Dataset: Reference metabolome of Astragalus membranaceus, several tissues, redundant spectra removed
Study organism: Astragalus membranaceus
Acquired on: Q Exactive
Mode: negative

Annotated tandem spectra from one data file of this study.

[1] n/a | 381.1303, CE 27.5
{57.0344, 8}(C3H5O-) {59.0138, 17}(C2H3O2-) {71.0139, 6}(C3H3O2-) {73.0294, 6}(C3H5O2-) {99.0452, 7}(C5H7O2-) {101.0244, 9}(C4H5O3-) {132.0456, 11}(C8H6NO-) {144.0459, 10}(C9H6NO-) {157.0774, 10}(C10H9N2-) {160.0403, 10}(C9H6NO2-) {167.0615, 13}(C11H7N2-) {169.0773, 7}(C11H9N2-) {171.0926, 15}(C11H11N2-) {173.0721, 16}(C10H9N2O-) {181.0771, 95}(C12H9N2-) {197.0723, 7}(C12H9N2O-) {199.0878, 79}(C12H11N2O-) {226.0518, 7} {243.0776, 42}(C13H11N2O3-) {261.0881, 100}(C13H13N2O4-) {363.1214, 6}(C17H19N2O7-) {381.1319, 100}(precursor)
Best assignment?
Likely formula C17H22N2O8 ([M-H]-, ion C17H21N2O8-). Estimated probability 0.92.
Candidates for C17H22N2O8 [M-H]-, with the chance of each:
NC(Cc1c(C2(O)OC(CO)C(O)C(O)C2O)[nH]c2ccccc12)C(=O)O 0.15
other 0.85

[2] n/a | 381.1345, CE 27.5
{59.0138, 100}(C2H3O2-) {291.0662, 5}(C18H11O4-) {321.1143, 10}(C20H17O4-)
Annotation?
Likely formula C22H22O6 ([M-H]-, ion C22H21O6-). Estimated probability 0.71.

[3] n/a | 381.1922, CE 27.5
{59.0138, 3}(C2H3O2-) {114.0561, 2} {137.0972, 2} {177.0192, 9}(C9H5O4-) {245.1914, 3}(C17H25O-) {275.2027, 1} {337.2024, 54}(C19H29O5-) {381.1923, 100}(precursor)
Which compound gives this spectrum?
Likely formula C20H30O7 ([M-H]-, ion C20H29O7-). Estimated probability 0.97.

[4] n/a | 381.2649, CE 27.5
{251.2016, 6}(C16H27O2-) {277.1811, 96}(C17H25O3-) {279.1964, 28}(C17H27O3-) {295.1916, 100}(C17H27O4-) {363.2540, 18}(C22H35O4-) {381.2629, 18}(precursor)
What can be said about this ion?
Likely formula C22H38O5 ([M-H]-, ion C22H37O5-). Likely class: Fatty Acyls. Estimated probability 0.98.

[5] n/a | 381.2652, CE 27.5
{153.1284, 4}(C10H17O-) {163.1128, 2} {165.1283, 8}(C11H17O-) {179.1074, 8}(C11H15O2-) {181.1235, 39}(C11H17O2-) {195.1029, 2} {199.1341, 100}(C11H19O3-) {363.2547, 5}(C22H35O4-) {381.2653, 14}(precursor)
What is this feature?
The ion is C22H37O5-. Estimated probability 1.00.

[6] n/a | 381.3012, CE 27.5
{129.0915, 2}(C7H13O2-) {171.1025, 11}(C9H15O3-) {177.8247, 1} {183.1754, 2}(C12H23O-) {201.1138, 1}(C10H17O4-) {204.1404, 1} {209.1912, 6}(C14H25O-) {211.1152, 1} {211.1327, 10} {225.1854, 1} {251.2014, 8}(C16H27O2-) {263.2027, 1}(C17H27O2-) {281.2127, 22}(C17H29O3-) {363.2915, 10}(C23H39O3-) {381.3014, 100}(precursor)
Which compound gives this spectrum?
Likely formula C23H42O4 ([M-H]-, ion C23H41O4-). Likely class: Fatty Acyls. Estimated probability 0.97.

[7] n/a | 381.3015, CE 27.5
{96.9601, 4} {99.0813, 1}(C6H11O-) {129.0921, 3}(C7H13O2-) {195.1405, 1} {211.1342, 10}(C12H19O3-) {223.1718, 1} {225.1859, 4}(C14H25O2-) {233.8614, 1} {237.1852, 1} {251.2016, 9}(C16H27O2-) {263.2018, 6}(C17H27O2-) {281.2122, 26}(C17H29O3-) {341.3969, 1} {345.2802, 1}(C23H37O2-) {363.2905, 4}(C23H39O3-) {379.2878, 1} {381.3015, 100}(precursor)
Best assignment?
Likely formula C23H42O4 ([M-H]-, ion C23H41O4-). Likely class: Fatty Acyls. Estimated probability 0.97.

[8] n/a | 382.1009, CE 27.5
{71.0137, 8}(C3H3O2-) {115.0036, 13}(C4H3O4-) {134.0473, 100}(C5H4N5- deprotonated adenine) {162.0785, 9}(C7H8N5-) {206.0684, 32}(C8H8N5O2-) {207.1246, 2} {250.0586, 2}(C9H8N5O4-) {266.0896, 12} {309.7105, 2} {318.0802, 2} {382.1003, 62}(precursor)
What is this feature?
Neutral formula C14H17N5O8 ([M-H]-); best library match S-N6-succinyladenosine, SMILES O=C(O)CC(Nc1ncnc2c1ncn2C1OC(CO)C(O)C1O)C(=O)O. Compound class: Nucleosides, nucleotides, and analogues / Purine nucleosides.

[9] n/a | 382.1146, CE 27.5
{59.0138, 8}(C2H3O2-) {61.9883, 6} {71.0136, 2} {74.0247, 65}(C2H4NO2-) {98.0246, 7}(C4H4NO2-) {99.0085, 5}(C4H3O3-) {116.0352, 100}(C4H6NO3-) {119.0500, 25}(C8H7O-) {126.0560, 3} {133.0658, 4}(C9H9O-) {140.0354, 13}(C6H6NO3-) {145.0295, 35}(C9H5O2-) {161.0607, 31}(C10H9O2-) {163.0401, 38}(C9H7O3-) {205.0507, 19}(C11H9O4-) {218.0665, 3} {236.0780, 13}(C8H14NO7-) {265.0718, 39}(C13H13O6-) {339.1386, 7} {382.1146, 82}(precursor)
What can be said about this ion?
Likely formula C17H21NO9 ([M-H]-, ion C17H20NO9-). Estimated probability 0.97.

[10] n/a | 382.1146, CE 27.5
{59.0137, 8}(C2H3O2-) {70.0297, 5}(C3H4NO-) {71.0137, 2} {72.0454, 3} {74.0247, 85}(C2H4NO2-) {98.0246, 12}(C4H4NO2-) {99.0087, 9}(C4H3O3-) {116.0353, 100}(C4H6NO3-) {119.0502, 37}(C8H7O-) {133.0657, 7}(C9H9O-) {140.0356, 15}(C6H6NO3-) {145.0295, 35}(C9H5O2-) {161.0607, 35}(C10H9O2-) {163.0402, 40}(C9H7O3-) {205.0507, 25}(C11H9O4-) {218.0673, 6}(C8H12NO6-) {236.0764, 11} {265.0720, 52}(C13H13O6-) {382.1141, 62}(precursor)
What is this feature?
Likely formula C17H21NO9 ([M-H]-, ion C17H20NO9-). Estimated probability 0.97.

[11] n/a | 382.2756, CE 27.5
{162.1049, 3} {163.1129, 100}(C11H15O-) {206.1552, 68}(C13H20NO-) {382.2756, 99}(precursor)
What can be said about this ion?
Likely formula C25H37NO2 ([M-H]-, ion C25H36NO2-). Likely class: Benzene and substituted derivatives. Estimated probability 0.98.

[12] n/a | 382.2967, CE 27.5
{59.0138, 100}(C2H3O2-)
Identity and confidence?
The ion is C22H40NO4-. Estimated probability 0.96.
